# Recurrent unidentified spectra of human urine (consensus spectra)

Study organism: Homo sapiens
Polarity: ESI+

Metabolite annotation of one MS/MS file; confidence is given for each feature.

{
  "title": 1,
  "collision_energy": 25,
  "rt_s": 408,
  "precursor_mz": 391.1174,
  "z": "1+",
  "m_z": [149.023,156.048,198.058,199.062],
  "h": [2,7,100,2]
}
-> Composition C15H23N2O8S+; not identified further. Likely class: Organooxygen compounds.
Peaks: m/z 156.048 C7H10NOS+; m/z 198.058 C9H12NO2S+

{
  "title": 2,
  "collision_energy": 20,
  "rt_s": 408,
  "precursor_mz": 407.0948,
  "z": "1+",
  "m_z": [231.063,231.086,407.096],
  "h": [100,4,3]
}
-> Likely formula C17H20O10 ([M+Na]+, ion C17H20NaO10+).
Peaks: m/z 231.063 C11H12NaO4+; m/z 407.096 precursor
Candidates for C17H20O10 [M+Na]+, with the chance of each: O=C1CCC(Cc2ccc(OC3OC(C(=O)O)C(O)C(O)C3O)c(O)c2)O1 0.05; O=C1CCC(Cc2cc(O)cc(OC3OC(C(=O)O)C(O)C(O)C3O)c2)O1 0.04; COc1cc(C=CC(C)=O)c(O)cc1OC1OC(C(=O)O)C(O)C(O)C1O 0.03; not listed 0.88

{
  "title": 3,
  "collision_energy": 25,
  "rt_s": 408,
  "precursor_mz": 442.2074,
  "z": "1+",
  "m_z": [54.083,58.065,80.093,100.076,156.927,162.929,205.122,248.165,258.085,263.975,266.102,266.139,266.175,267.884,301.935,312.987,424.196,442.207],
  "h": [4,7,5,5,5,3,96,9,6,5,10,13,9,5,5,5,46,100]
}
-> Likely formula C21H31NO9 ([M+H]+, ion C21H32NO9+).
Peaks: m/z 58.065 C3H8N+; m/z 100.076 C5H10NO+; m/z 205.122 C13H17O2+; m/z 248.165 C15H22NO2+; m/z 266.102 C13H16NO5+; m/z 266.139 C14H20NO4+; m/z 266.175 C15H24NO3+; m/z 424.196 C21H30NO8+ loss of H2O; m/z 442.207 precursor

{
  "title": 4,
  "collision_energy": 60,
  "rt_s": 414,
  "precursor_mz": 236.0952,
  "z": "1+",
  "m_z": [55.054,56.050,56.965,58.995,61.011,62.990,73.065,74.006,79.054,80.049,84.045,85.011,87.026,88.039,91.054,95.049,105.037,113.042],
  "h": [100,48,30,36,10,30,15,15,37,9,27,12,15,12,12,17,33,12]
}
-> Tentative composition C9H18NO4S+.
Peaks: m/z 55.054 C4H7+; m/z 56.050 C3H6N+; m/z 58.995 C2H3S+; m/z 61.011 C2H5S+; m/z 62.990 CH3OS+; m/z 73.065 C4H9O+; m/z 74.006 C2H4NS+; m/z 79.054 C6H7+; m/z 80.049 C5H6N+; m/z 84.045 C4H6NO+; m/z 85.011 C4H5S+; m/z 87.026 C4H7S+; m/z 88.039 C3H6NO2+; m/z 91.054 C7H7+; m/z 95.049 C6H7O+; m/z 105.037 C4H9OS+; m/z 113.042 C6H9S+

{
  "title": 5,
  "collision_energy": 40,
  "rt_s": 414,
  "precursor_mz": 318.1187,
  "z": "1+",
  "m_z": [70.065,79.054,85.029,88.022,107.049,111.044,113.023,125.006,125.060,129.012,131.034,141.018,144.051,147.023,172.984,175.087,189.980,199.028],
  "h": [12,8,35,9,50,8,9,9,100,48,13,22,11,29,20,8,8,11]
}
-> Likely formula C13H16O8 ([M+NH4]+, ion C13H20NO8+). Likely class: Organooxygen compounds.
Peaks: m/z 79.054 C6H7+; m/z 85.029 C4H5O2+; m/z 107.049 C7H7O+; m/z 111.044 C6H7O2+; m/z 113.023 C5H5O3+; m/z 125.060 C7H9O2+; m/z 131.034 C5H7O4+; m/z 141.018 C6H5O4+
